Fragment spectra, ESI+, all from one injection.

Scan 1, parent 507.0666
- 91.0575/33% C4H11S+
- 149.0451/13%
- 167.0556/20%
- 344.9772/3%
- 400.9846/15%
- 402.9635/6%
- 418.9958/100% C10H5F2N8O7S+
- 420.9941/4%
- 489.0561/25% C15H12F3N8O6S+
- 507.0668/3% C15H14F3N8O7S+ precursor
Result: Formula C15H13F3N8O7S ([M+H]+), rings plus double bonds: 12. No structure assigned. Retention 635 s.

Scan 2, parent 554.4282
- 96.0808/6% C6H10N+
- 113.1074/4% C6H13N2+
- 114.0915/100% C6H12NO+
- 131.1180/5% C6H15N2O+
- 209.1651/11% C12H21N2O+
- 226.1918/7% C12H24N3O+
- 227.1757/28% C12H23N2O2+
- 228.1597/24% C12H22NO3+
- 244.2023/10% C12H26N3O2+
- 322.2493/6% C18H32N3O2+
- 339.2759/8% C18H35N4O2+
- 340.2599/14% C18H34N3O3+
- 341.2440/14% C18H33N2O4+
- 357.2865/9% C18H37N4O3+
- 424.3174/3%
- 452.3599/6% C24H46N5O3+
- 453.3439/8% C24H45N4O4+
- 454.3282/6% C24H44N3O5+
- 470.3707/5% C24H48N5O4+
- 536.4172/6% C29H54N5O4+
- 537.3998/3%
- 554.4282/50% C29H56N5O5+ precursor
Result: C29H56N5O5+; most likely C29H55N5O5 as [M+H]+. No structure assigned. (p = 0.98). Retention 333 s.

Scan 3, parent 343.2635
- 81.0701/6% C6H9+
- 93.0699/4%
- 95.0492/4%
- 95.0856/9% C7H11+
- 105.0336/80% C7H5O+
- 109.1013/5% C8H13+
- 121.1013/4% C9H13+
- 129.0547/13%
- 135.1169/4% C10H15+
- 137.0964/4%
- 163.0755/100% C10H11O2+
- 175.0755/6% C11H11O2+
- 231.1382/85% C15H19O2+
- 241.1225/14%
- 287.2003/4% C19H27O2+
- 293.2507/6%
- 298.2282/6%
- 298.2743/9%
- 299.2585/5%
- 311.1646/14%
- 325.2565/4%
- 343.2638/69% C23H35O2+ precursor
Result: Ion formula C23H35O2+; adduct and structure open. (p = 0.98). Retention 634 s.

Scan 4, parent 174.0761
- 82.0290/4%
- 86.0602/15% C4H8NO+
- 88.0759/10%
- 96.0445/17%
- 98.0602/4%
- 100.0394/30%
- 111.0443/2% C6H7O2+
- 114.0551/27% C5H8NO2+
- 128.0707/91% C6H10NO2+
- 132.0656/100% C5H10NO3+
- 142.0500/30%
- 156.0657/23% C7H10NO3+
- 174.0761/13% C7H12NO4+ precursor
Result: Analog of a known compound (CC(O)CNC(CC(N)=O)C(=O)O); mass difference -17.0265, -H3N. That gives C7H12NO4+. The formula is firmer than the structure. Retention 72 s.

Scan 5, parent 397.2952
- 81.0701/5% C6H9+
- 83.0494/5% C5H7O+
- 85.1013/25% C6H13+
- 89.0598/61%
- 91.0543/5% C7H7+
- 93.0700/16% C7H9+
- 95.0491/6% C6H7O+
- 109.1013/37% C8H13+
- 113.0598/9% C6H9O2+
- 121.0649/100% C8H9O+
- 121.1012/5% C9H13+
- 133.0860/30%
- 145.0862/6% C7H13O3+
- 147.0806/9% C10H11O+
- 165.0912/57% C10H13O2+
- 177.1124/6%
- 183.1018/5% C10H15O3+
- 193.1590/8% C13H21O+
- 209.1173/13% C12H17O3+
- 247.2058/8% C17H27O+
- 271.1543/58% C14H23O5+
- 291.2327/6% C19H31O2+
Result: Ion formula C23H41O5+; adduct and structure open. (p = 1.00). Retention 648 s.

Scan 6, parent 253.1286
- 83.0494/15% C5H7O+
- 85.0286/63% C4H5O2+
- 87.0443/36% C4H7O2+
- 89.0599/65% C4H9O2+
- 99.0442/9% C5H7O2+
- 101.0599/12% C5H9O2+
- 103.0391/100% C4H7O3+
- 103.0755/9% C5H11O2+
- 111.0443/7% C6H7O2+
- 121.0861/22% C5H13O3+
- 129.0548/5% C6H9O3+
- 131.0705/24% C6H11O3+
- 133.0861/37% C6H13O3+
- 139.0391/5% C7H7O3+
- 143.0705/5% C7H11O3+
- 147.0659/6% C6H11O4+
- 185.0811/21% C9H13O4+
- 207.1241/15%
- 208.0971/5%
- 235.1131/9%
- 235.1461/6%
- 236.0920/5%
Result: Ion formula C10H21O7+; adduct and structure open. (p = 0.97). Retention 151 s.

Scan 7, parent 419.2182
- 100.0394/3%
- 135.0805/23% C9H11O+
- 145.1013/2%
- 147.0805/3%
- 161.0963/6% C11H13O+
- 173.0963/16% C12H13O+
- 209.1173/28% C12H17O3+
- 234.1127/100% C13H16NO3+
Result: C22H31N2O6+; most likely C22H27NO6 as [M+NH4]+. No structure assigned. Class: Benzene and substituted derivatives. (p = 0.99). Retention 449 s.
Candidates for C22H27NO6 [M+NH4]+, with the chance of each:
  CC(C)(c1ccc(OCC(O)CO)cc1)c1ccc(OCC2CNC(=O)O2)cc1 (in silico): 19%
  other: 81%

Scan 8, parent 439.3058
- 81.0701/16% C6H9+
- 85.1013/20% C6H13+
- 89.0598/56%
- 90.0631/11%
- 93.0700/12% C7H9+
- 95.0492/47% C6H7O+
- 95.0856/10% C7H11+
- 107.0856/11% C8H11+
- 109.0649/17% C7H9O+
- 109.1013/100% C8H13+
- 123.1169/11% C9H15+
- 133.0860/42%
- 134.0894/14%
- 135.1169/11% C10H15+
- 137.0598/23% C8H9O2+
- 141.0912/14% C8H13O2+
- 159.1170/14% C12H15+
- 169.0862/39% C9H13O3+
- 193.1588/17% C13H21O+
- 239.1491/24% C10H23O6+
- 240.1526/19%
- 422.3561/37%
Result: Ion formula C25H43O6+; adduct and structure open. (p = 0.98). Retention 656 s.

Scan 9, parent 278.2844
- 81.0701/2% C6H9+
- 91.0543/19% C7H7+
- 95.0856/2% C7H11+
- 109.1012/2% C8H13+
- 123.1169/1% C9H15+
- 135.0806/1%
- 137.1326/1%
- 170.1177/2%
- 233.1904/1%
- 260.1656/1%
- 278.2844/100% C19H36N+ precursor
Result: Ion formula C19H36N+; adduct and structure open. (p = 1.00). Retention 518 s.

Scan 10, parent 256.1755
- 85.0286/100% C4H5O2+
- 85.0649/2%
- 86.0319/54%
- 89.0598/34% C4H9O2+
- 133.0860/24% C6H13O3+
- 151.0966/2%
- 154.1621/2%
- 177.1123/3%
- 187.0966/6%
- 188.1001/24%
- 239.1491/25% C10H23O6+
Result: Ion formula C10H26NO6+; adduct and structure open. Another ion of the same compound would help confirm this. (p = 0.93). Retention 148 s.

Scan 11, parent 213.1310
- 77.0058/5% C2H5OS+
- 79.0545/2% C6H7+
- 81.0701/10% C6H9+
- 91.0213/1% C3H7OS+
- 91.0541/1% C7H7+
- 93.0700/5% C7H9+
- 95.0856/6% C7H11+
- 107.0856/7% C8H11+
- 109.1013/2% C8H13+
- 111.0806/1% C7H11O+
- 119.0856/1% C9H11+
- 121.0650/1% C8H9O+
- 121.1013/5% C9H13+
- 123.1169/2% C9H15+
- 135.0805/2% C9H11O+
- 135.1169/2% C10H15+
- 137.1326/4% C10H17+
- 139.0753/1%
- 153.0910/2%
- 161.1330/2% C12H17+
- 163.1483/15% C12H19+
- 213.1310/100% C12H21OS+ precursor
Result: Ion formula C12H21OS+; adduct and structure open. (p = 0.99). Retention 470 s.

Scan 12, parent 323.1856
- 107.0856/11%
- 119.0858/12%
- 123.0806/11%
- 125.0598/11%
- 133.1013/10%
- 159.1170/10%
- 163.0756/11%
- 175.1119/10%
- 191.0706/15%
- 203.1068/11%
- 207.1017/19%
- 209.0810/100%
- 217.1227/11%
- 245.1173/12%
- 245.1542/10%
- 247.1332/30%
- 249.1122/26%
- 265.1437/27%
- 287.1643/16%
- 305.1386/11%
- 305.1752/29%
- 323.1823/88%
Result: Not annotated. Retention 426 s.

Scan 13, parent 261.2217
- 79.0016/49%
- 79.0545/44% C6H7+
- 81.0701/93% C6H9+
- 83.0857/100% C6H11+
- 85.1013/38% C6H13+
- 93.0700/81% C7H9+
- 95.0856/74% C7H11+
- 97.1013/75% C7H13+
- 107.0327/41%
- 107.0857/80% C8H11+
- 109.1012/41% C8H13+
- 121.1013/79% C9H13+
- 131.0856/45% C10H11+
- 133.1013/38% C10H13+
- 135.0640/38%
- 135.1169/47% C10H15+
- 143.1069/80%
- 145.1012/50% C11H13+
- 159.1170/50% C12H15+
- 173.1326/47% C13H17+
- 201.1275/38%
- 243.2112/75% C18H27+
Result: Ion formula C18H29O+; adduct and structure open. (p = 1.00). Retention 624 s.

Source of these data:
Source given for the study: environmental samples
Mass spectrometer: Q Exactive
Study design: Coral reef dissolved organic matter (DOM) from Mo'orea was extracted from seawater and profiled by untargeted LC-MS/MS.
Method: Q Exactive LC-MS/MS, PPL extract
Material: seawater DOM (PPL extract)
Setting: coral reef, Mo'orea
Title: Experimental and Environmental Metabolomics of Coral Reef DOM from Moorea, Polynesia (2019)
